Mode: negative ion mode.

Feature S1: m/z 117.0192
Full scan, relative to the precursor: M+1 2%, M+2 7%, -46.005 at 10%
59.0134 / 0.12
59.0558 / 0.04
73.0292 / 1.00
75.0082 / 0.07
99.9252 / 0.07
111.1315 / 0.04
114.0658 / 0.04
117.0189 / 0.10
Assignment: Composition C4H5O4-; not identified further. (p = 1.00). RT = 6.3 min CE 35.
Assigned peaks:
59.0134 = C2H3O2- (loss of C2H2O2)
73.0292 = C3H5O2- (loss of CO2)
75.0082 = C2H3O3- (loss of C2H2O)
117.0189 = precursor

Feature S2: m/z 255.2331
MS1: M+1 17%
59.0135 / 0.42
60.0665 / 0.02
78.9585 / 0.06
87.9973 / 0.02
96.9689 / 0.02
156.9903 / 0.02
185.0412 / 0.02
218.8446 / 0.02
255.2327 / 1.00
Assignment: Ion C16H31O2-, likely [M-H]- of C16H32O2; structure open. (p = 0.95). RT = 6.4 min CE 35.
Assigned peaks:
59.0135 = C2H3O2-
255.2327 = precursor
Possible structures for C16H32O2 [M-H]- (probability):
Palmitic acid, CCCCCCCCCCCCCCCC(=O)O 0.45
Tetradecyl acetate, CCCCCCCCCCCCCCOC(C)=O 0.05
3,13-dimethyltetradecanoic acid, CC(C)CCCCCCCCCC(C)CC(=O)O 0.04
none of these 0.46

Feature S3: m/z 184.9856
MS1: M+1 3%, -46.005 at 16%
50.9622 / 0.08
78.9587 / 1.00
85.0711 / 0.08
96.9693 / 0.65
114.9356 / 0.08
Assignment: Composition C3H6O7P-; not identified further. (p = 1.00). RT = 6.6 min CE 35.
Assigned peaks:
78.9587 = O3P-
96.9693 = H2O4P- (loss of C3H4O3)

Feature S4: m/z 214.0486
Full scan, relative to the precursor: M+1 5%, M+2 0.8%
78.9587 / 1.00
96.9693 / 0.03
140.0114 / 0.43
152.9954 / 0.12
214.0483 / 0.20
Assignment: Composition C5H13NO6P-; not identified further. Likely class: Glycerophospholipids. (p = 1.00). RT = 6.4 min CE 35.
Assigned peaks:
78.9587 = O3P-
140.0114 = C2H7NO4P- (loss of C3H6O2)
152.9954 = C3H6O5P- (loss of C2H7NO)
214.0483 = precursor

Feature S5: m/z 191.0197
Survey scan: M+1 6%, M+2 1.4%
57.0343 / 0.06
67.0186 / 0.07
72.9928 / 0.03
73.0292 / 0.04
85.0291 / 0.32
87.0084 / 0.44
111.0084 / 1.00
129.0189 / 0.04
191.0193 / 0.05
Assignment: Level 2: Citric acid | C6H8O7 | [M-H]- | O=C(O)CC(O)(CC(=O)O)C(=O)O. Belongs to Carboxylic acids and derivatives. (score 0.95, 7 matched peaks). RT = 6.3 min CE 35.
Assigned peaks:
57.0343 = C3H5O-
67.0186 = C4H3O-
85.0291 = C4H5O2-
87.0084 = C3H3O3-
111.0084 = C5H3O3- (loss of CH4O4)
129.0189 = C5H5O4- (loss of CH2O3)
191.0193 = precursor

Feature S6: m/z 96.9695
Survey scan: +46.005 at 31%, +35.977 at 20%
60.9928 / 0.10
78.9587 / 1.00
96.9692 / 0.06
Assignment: Composition H2O4P-; not identified further. Possibly formed in the source. (p = 0.98). RT = 6.7 min CE 35.
Assigned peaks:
78.9587 = O3P- (loss of H2O)
96.9692 = precursor

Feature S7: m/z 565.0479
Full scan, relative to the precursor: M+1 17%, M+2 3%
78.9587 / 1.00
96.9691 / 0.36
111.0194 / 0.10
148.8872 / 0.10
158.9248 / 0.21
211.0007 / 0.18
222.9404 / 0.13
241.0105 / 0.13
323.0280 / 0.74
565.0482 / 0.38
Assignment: Tentative: Uridine diphosphate glucose (C15H24N2O17P2, [M-H]-), O=c1nc(O)ccn1C1OC(COP(=O)(O)OP(=O)(O)OC2OC(CO)C(O)C(O)C2O)C(O)C1O, or a close isomer. Compound class: Nucleosides, nucleotides, and analogues / Pyrimidine nucleotides. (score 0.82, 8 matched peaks). RT = 6.2 min CE 35.
Assigned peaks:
78.9587 = O3P-
96.9691 = H2O4P-
111.0194 = C4H3N2O2-
211.0007 = C5H8O7P-
241.0105 = C6H10O8P-
323.0280 = C9H12N2O9P-
565.0482 = precursor

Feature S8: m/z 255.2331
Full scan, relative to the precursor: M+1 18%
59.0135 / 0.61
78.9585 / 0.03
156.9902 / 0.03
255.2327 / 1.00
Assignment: Ion C16H31O2-, likely [M-H]- of C16H32O2; structure open. (p = 0.96). RT = 6.7 min CE 35.
Assigned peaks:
59.0135 = C2H3O2-
255.2327 = precursor
Possible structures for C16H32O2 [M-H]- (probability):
Palmitic acid, CCCCCCCCCCCCCCCC(=O)O 0.45
Tetradecyl acetate, CCCCCCCCCCCCCCOC(C)=O 0.05
3,13-dimethyltetradecanoic acid, CC(C)CCCCCCCCCC(C)CC(=O)O 0.04
none of these 0.46

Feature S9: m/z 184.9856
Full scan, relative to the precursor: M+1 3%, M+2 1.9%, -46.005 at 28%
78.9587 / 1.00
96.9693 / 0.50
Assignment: Composition C3H6O7P-; not identified further. (p = 1.00). RT = 6.2 min CE 35.
Assigned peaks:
78.9587 = O3P-
96.9693 = H2O4P- (loss of C3H4O3)

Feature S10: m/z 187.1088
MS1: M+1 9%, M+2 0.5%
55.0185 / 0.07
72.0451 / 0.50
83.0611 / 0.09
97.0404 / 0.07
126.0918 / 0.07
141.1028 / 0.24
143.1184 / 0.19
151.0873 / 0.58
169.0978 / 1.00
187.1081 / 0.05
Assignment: Composition C8H15N2O3-; not identified further. (p = 1.00). RT = 6.5 min CE 35.
Assigned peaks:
55.0185 = C3H3O-
72.0451 = C3H6NO-
83.0611 = C4H7N2-
97.0404 = C4H5N2O- (loss of C4H10O2)
126.0918 = C7H12NO- (loss of CH3NO2)
141.1028 = C7H13N2O- (loss of CH2O2)
143.1184 = C7H15N2O- (loss of CO2)
151.0873 = C8H11N2O- (loss of 2 H2O)
169.0978 = C8H13N2O2- (loss of H2O)
187.1081 = precursor

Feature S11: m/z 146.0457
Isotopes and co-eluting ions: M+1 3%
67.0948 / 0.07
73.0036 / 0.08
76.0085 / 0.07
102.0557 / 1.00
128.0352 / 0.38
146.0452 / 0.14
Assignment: Ion C5H8NO4-, likely [M-H]- of C5H9NO4; structure open. (p = 0.98). RT = 6.5 min CE 35.
Assigned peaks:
102.0557 = C4H8NO2- (loss of CO2)
128.0352 = C5H6NO3- (loss of H2O)
146.0452 = precursor
Possible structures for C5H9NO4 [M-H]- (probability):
glutamic acid, NC(CCC(=O)O)C(=O)O 0.21
threo-beta-Methylaspartic acid, CC(C(=O)O)C(N)C(=O)O 0.06
3-Aminopentanedioic acid, NC(CC(=O)O)CC(=O)O 0.03
none of these 0.70

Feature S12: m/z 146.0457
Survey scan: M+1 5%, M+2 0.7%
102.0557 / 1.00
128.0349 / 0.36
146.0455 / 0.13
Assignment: Composition C5H8NO4-; not identified further. Likely class: Carboxylic acids and derivatives. (p = 1.00). RT = 6.3 min CE 35.
Assigned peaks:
102.0557 = C4H8NO2- (loss of CO2)
128.0349 = C5H6NO3- (loss of H2O)
146.0455 = precursor

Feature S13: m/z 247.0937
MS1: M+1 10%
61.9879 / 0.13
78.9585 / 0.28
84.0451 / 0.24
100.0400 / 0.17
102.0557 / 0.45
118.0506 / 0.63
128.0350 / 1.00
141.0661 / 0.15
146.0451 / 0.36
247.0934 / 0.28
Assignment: Composition C9H15N2O6-; not identified further. Likely class: Carboxylic acids and derivatives. (p = 1.00). RT = 6.2 min CE 35.
Assigned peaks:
84.0451 = C4H6NO-
100.0400 = C4H6NO2-
102.0557 = C4H8NO2-
118.0506 = C4H8NO3-
128.0350 = C5H6NO3-
141.0661 = C6H9N2O2-
146.0451 = C5H8NO4-
247.0934 = precursor

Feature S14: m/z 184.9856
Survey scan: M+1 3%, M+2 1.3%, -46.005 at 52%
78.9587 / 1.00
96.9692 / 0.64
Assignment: Composition C3H6O7P-; not identified further. (p = 1.00). RT = 6.3 min CE 35.
Assigned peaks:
78.9587 = O3P-
96.9692 = H2O4P- (loss of C3H4O3)

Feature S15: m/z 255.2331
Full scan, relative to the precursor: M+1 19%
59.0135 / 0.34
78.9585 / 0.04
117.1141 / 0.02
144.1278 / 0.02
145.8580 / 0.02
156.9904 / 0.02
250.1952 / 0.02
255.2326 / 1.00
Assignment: Ion C16H31O2-, likely [M-H]- of C16H32O2; structure open. (p = 0.95). RT = 6.2 min CE 35.
Assigned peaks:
59.0135 = C2H3O2-
255.2326 = precursor
Possible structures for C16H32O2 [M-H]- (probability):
Palmitic acid, CCCCCCCCCCCCCCCC(=O)O 0.45
Tetradecyl acetate, CCCCCCCCCCCCCCOC(C)=O 0.05
3,13-dimethyltetradecanoic acid, CC(C)CCCCCCCCCC(C)CC(=O)O 0.04
none of these 0.46

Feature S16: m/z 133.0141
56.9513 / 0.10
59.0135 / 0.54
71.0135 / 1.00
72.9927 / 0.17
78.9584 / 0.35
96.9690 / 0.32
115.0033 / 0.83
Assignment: Composition C4H5O5-; not identified further. (p = 1.00). RT = 6.7 min CE 35.
Assigned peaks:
59.0135 = C2H3O2- (loss of C2H2O3)
71.0135 = C3H3O2- (loss of CH2O3)
72.9927 = C2HO3- (loss of C2H4O2)
115.0033 = C4H3O4- (loss of H2O)

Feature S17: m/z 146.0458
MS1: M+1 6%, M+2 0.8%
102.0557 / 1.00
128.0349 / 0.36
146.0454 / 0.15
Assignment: Composition C5H8NO4-; not identified further. Likely class: Carboxylic acids and derivatives. (p = 1.00). RT = 6.2 min CE 35.
Assigned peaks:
102.0557 = C4H8NO2- (loss of CO2)
128.0349 = C5H6NO3- (loss of H2O)
146.0454 = precursor

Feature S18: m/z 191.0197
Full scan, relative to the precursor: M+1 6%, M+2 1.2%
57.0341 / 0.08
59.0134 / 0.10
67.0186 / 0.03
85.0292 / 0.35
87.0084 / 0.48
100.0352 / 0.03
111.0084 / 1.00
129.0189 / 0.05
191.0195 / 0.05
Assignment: Level 2: Citric acid | C6H8O7 | [M-H]- | O=C(O)CC(O)(CC(=O)O)C(=O)O. (Organic acids and derivatives / Carboxylic acids and derivatives). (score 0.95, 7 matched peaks). RT = 6.5 min CE 35.
Assigned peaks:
57.0341 = C3H5O-
59.0134 = C2H3O2- acetate or sugar cross-ring ion
67.0186 = C4H3O-
85.0292 = C4H5O2-
87.0084 = C3H3O3-
111.0084 = C5H3O3- (loss of CH4O4)
129.0189 = C5H5O4- (loss of CH2O3)
191.0195 = precursor

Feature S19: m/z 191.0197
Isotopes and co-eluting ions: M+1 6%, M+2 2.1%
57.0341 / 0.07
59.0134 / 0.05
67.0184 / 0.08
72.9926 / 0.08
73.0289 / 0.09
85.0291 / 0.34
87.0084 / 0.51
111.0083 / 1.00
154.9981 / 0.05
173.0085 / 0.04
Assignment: Citric acid, C6H8O7, [M-H]-, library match (level 2). SMILES O=C(O)CC(O)(CC(=O)O)C(=O)O. (Organic acids and derivatives > Carboxylic acids and derivatives). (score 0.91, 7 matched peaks). RT = 6.2 min CE 35.
Assigned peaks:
57.0341 = C3H5O-
59.0134 = C2H3O2- acetate or sugar cross-ring ion
67.0184 = C4H3O-
85.0291 = C4H5O2-
87.0084 = C3H3O3-
111.0083 = C5H3O3- (loss of CH4O4)

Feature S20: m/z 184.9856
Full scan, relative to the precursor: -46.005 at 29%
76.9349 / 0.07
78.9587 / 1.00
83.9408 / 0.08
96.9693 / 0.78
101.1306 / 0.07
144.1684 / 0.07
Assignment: Composition C3H6O7P-; not identified further. (p = 1.00). RT = 6.5 min CE 35.
Assigned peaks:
78.9587 = O3P-
96.9693 = H2O4P- (loss of C3H4O3)

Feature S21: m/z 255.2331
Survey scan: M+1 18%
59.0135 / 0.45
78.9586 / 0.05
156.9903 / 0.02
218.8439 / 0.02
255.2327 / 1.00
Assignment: Ion C16H31O2-, likely [M-H]- of C16H32O2; structure open. (p = 0.96). RT = 6.3 min CE 35.
Assigned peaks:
59.0135 = C2H3O2-
255.2327 = precursor
Possible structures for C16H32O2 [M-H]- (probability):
Palmitic acid, CCCCCCCCCCCCCCCC(=O)O 0.45
Tetradecyl acetate, CCCCCCCCCCCCCCOC(C)=O 0.05
3,13-dimethyltetradecanoic acid, CC(C)CCCCCCCCCC(C)CC(=O)O 0.04
none of these 0.46

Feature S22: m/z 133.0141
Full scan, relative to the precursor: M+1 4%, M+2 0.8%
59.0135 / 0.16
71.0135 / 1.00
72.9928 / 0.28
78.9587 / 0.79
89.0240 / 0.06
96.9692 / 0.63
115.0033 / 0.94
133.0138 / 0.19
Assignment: Composition C4H5O5-; not identified further. (p = 1.00). RT = 6.4 min CE 35.
Assigned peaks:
59.0135 = C2H3O2- (loss of C2H2O3)
71.0135 = C3H3O2- (loss of CH2O3)
72.9928 = C2HO3- (loss of C2H4O2)
89.0240 = C3H5O3- (loss of CO2)
115.0033 = C4H3O4- (loss of H2O)
133.0138 = precursor

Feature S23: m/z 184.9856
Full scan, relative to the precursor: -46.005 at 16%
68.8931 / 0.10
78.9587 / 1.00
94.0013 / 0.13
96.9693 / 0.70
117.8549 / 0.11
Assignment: Composition C3H6O7P-; not identified further. (p = 1.00). RT = 6.8 min CE 35.
Assigned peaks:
78.9587 = O3P-
96.9693 = H2O4P- (loss of C3H4O3)

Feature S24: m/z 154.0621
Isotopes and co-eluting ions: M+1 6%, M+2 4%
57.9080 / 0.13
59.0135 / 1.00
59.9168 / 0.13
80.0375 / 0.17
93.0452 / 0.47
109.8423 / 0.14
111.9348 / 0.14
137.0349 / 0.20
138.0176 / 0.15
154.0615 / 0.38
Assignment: Ion C6H8N3O2-, likely [M-H]- of C6H9N3O2; structure open. Likely class: Carboxylic acids and derivatives. (p = 0.94). RT = 6.8 min CE 35.
Assigned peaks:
59.0135 = C2H3O2- (loss of C4H5N3)
80.0375 = C4H4N2-•
93.0452 = C5H5N2- (loss of CH3NO2)
137.0349 = C6H5N2O2- (loss of NH3)
154.0615 = precursor
Possible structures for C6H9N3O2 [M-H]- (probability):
histidine, NC(Cc1c[nH]cn1)C(=O)O 0.17
3-amino-3-(1H-imidazol-5-yl)propanoic acid, NC(CC(=O)O)c1cnc[nH]1 0.15
2-(2-amino-1H-pyrimidin-2-yl)acetic acid, NC1(CC(=O)O)N=CC=CN1 0.05
2-(2-amino-1H-pyrazin-2-yl)acetic acid, NC1(CC(=O)O)C=NC=CN1 0.03
none of these 0.60

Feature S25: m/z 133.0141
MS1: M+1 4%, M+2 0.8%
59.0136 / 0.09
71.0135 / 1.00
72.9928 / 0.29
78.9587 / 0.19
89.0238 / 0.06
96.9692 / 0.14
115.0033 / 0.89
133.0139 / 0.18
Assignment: Composition C4H5O5-; not identified further. (p = 1.00). RT = 6.3 min CE 35.
Assigned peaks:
59.0136 = C2H3O2- (loss of C2H2O3)
71.0135 = C3H3O2- (loss of CH2O3)
72.9928 = C2HO3- (loss of C2H4O2)
89.0238 = C3H5O3- (loss of CO2)
115.0033 = C4H3O4- (loss of H2O)
133.0139 = precursor

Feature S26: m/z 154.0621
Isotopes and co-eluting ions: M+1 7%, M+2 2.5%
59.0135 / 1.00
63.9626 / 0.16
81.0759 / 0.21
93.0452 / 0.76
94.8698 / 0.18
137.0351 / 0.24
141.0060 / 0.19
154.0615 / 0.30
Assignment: Ion C6H8N3O2-, likely [M-H]- of C6H9N3O2; structure open. Likely class: Carboxylic acids and derivatives. (p = 0.96). RT = 6.7 min CE 35.
Assigned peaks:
59.0135 = C2H3O2- (loss of C4H5N3)
93.0452 = C5H5N2- (loss of CH3NO2)
137.0351 = C6H5N2O2- (loss of NH3)
154.0615 = precursor
Possible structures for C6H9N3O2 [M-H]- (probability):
histidine, NC(Cc1c[nH]cn1)C(=O)O 0.17
3-amino-3-(1H-imidazol-5-yl)propanoic acid, NC(CC(=O)O)c1cnc[nH]1 0.15
2-(2-amino-1H-pyrimidin-2-yl)acetic acid, NC1(CC(=O)O)N=CC=CN1 0.05
2-(2-amino-1H-pyrazin-2-yl)acetic acid, NC1(CC(=O)O)C=NC=CN1 0.03
none of these 0.60

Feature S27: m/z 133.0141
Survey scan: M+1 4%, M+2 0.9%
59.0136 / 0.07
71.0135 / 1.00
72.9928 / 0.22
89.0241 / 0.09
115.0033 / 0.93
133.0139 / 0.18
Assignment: Composition C4H5O5-; not identified further. Likely class: Hydroxy acids and derivatives. (p = 1.00). RT = 6.2 min CE 35.
Assigned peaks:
59.0136 = C2H3O2- (loss of C2H2O3)
71.0135 = C3H3O2- (loss of CH2O3)
72.9928 = C2HO3- (loss of C2H4O2)
89.0241 = C3H5O3- (loss of CO2)
115.0033 = C4H3O4- (loss of H2O)
133.0139 = precursor

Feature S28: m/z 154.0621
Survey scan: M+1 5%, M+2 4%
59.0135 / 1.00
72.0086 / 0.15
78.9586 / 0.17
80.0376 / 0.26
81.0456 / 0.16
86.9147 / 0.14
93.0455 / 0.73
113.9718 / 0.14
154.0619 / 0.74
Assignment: Composition C6H8N3O2-; not identified further. Likely class: Carboxylic acids and derivatives. (p = 1.00). RT = 6.6 min CE 35.
Assigned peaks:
59.0135 = C2H3O2- (loss of C4H5N3)
72.0086 = C2H2NO2- (loss of C4H6N2)
80.0376 = C4H4N2-•
81.0456 = C4H5N2- (loss of C2H3NO2)
93.0455 = C5H5N2- (loss of CH3NO2)
154.0619 = precursor

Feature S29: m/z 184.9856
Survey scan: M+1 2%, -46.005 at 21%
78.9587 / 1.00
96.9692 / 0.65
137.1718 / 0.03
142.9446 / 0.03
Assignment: Composition C3H6O7P-; not identified further. (p = 1.00). RT = 6.4 min CE 35.
Assigned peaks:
78.9587 = O3P-
96.9692 = H2O4P- (loss of C3H4O3)

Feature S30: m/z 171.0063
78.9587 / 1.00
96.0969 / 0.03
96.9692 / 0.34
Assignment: Composition C3H8O6P-; not identified further. (p = 1.00). RT = 6.4 min CE 35.
Assigned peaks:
78.9587 = O3P- (loss of C3H8O3)
96.9692 = H2O4P- (loss of C3H6O2)

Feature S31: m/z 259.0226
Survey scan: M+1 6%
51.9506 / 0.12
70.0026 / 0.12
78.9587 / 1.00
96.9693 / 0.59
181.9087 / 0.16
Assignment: Ion C6H12O9P-, likely [M-H]- of C6H13O9P; structure open. Likely class: Organooxygen compounds. (p = 0.98). RT = 6.8 min CE 35.
Assigned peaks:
78.9587 = O3P-
96.9693 = H2O4P-

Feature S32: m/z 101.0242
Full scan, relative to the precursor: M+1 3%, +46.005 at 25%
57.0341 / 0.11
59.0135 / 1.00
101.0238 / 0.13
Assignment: Composition C4H5O3-; not identified further. (p = 1.00). RT = 6.6 min CE 35.
Assigned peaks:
57.0341 = C3H5O- (loss of CO2)
59.0135 = C2H3O2- (loss of C2H2O)
101.0238 = precursor

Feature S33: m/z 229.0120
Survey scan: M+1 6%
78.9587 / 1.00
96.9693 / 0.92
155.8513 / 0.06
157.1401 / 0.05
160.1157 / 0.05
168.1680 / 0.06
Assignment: Ion C5H10O8P-, likely [M-H]- of C5H11O8P; structure open. (p = 0.99). RT = 6.3 min CE 35.
Assigned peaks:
78.9587 = O3P-
96.9693 = H2O4P-
Possible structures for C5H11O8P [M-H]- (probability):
Ribulose 5-phosphate, O=C(CO)C(O)C(O)COP(=O)(O)O 0.46
Ribose 5-phosphate, O=P(O)(O)OCC1OC(O)C(O)C1O 0.18
Ribose-5-phosphate, O=CC(O)C(O)C(O)COP(=O)(O)O 0.11
none of these 0.25

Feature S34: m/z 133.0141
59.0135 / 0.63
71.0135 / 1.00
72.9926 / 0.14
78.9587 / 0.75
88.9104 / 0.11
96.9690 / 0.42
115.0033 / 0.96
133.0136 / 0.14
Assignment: Composition C4H5O5-; not identified further. (p = 1.00). RT = 6.6 min CE 35.
Assigned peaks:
59.0135 = C2H3O2- (loss of C2H2O3)
71.0135 = C3H3O2- (loss of CH2O3)
72.9926 = C2HO3- (loss of C2H4O2)
115.0033 = C4H3O4- (loss of H2O)
133.0136 = precursor

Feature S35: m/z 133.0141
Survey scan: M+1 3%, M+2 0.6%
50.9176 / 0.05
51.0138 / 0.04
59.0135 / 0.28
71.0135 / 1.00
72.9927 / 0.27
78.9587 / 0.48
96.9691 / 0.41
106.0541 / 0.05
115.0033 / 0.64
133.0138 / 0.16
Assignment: Composition C4H5O5-; not identified further. (p = 1.00). RT = 6.5 min CE 35.
Assigned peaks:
59.0135 = C2H3O2- (loss of C2H2O3)
71.0135 = C3H3O2- (loss of CH2O3)
72.9927 = C2HO3- (loss of C2H4O2)
115.0033 = C4H3O4- (loss of H2O)
133.0138 = precursor

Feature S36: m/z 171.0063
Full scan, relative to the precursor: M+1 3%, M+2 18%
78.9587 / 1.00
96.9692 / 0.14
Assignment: Composition C3H8O6P-; not identified further. (p = 1.00). RT = 6.3 min CE 35.
Assigned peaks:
78.9587 = O3P- (loss of C3H8O3)
96.9692 = H2O4P- (loss of C3H6O2)

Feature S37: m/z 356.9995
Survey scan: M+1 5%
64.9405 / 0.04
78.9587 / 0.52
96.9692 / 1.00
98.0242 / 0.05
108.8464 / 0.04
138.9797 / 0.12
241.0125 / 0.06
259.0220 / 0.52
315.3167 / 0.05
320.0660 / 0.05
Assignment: Composition C6H15O13P2-; not identified further. (p = 0.99). RT = 6.4 min CE 35.
Assigned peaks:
78.9587 = O3P-
96.9692 = H2O4P-
138.9797 = C2H4O5P-
259.0220 = C6H12O9P- (loss of H3PO4)

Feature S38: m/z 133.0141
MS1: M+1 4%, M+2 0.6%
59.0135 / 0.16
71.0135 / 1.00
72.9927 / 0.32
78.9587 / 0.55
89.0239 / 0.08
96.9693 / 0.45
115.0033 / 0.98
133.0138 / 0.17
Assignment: Composition C4H5O5-; not identified further. (p = 1.00). RT = 6.4 min CE 35.
Assigned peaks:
59.0135 = C2H3O2- (loss of C2H2O3)
71.0135 = C3H3O2- (loss of CH2O3)
72.9927 = C2HO3- (loss of C2H4O2)
89.0239 = C3H5O3- (loss of CO2)
115.0033 = C4H3O4- (loss of H2O)
133.0138 = precursor

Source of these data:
Organism or sample type: Vibrio cholerae
Instrument: Thermo Fusion Orbitrap
Strain: N16961 background
Method: hilic neg
Material: bacterial cells
Run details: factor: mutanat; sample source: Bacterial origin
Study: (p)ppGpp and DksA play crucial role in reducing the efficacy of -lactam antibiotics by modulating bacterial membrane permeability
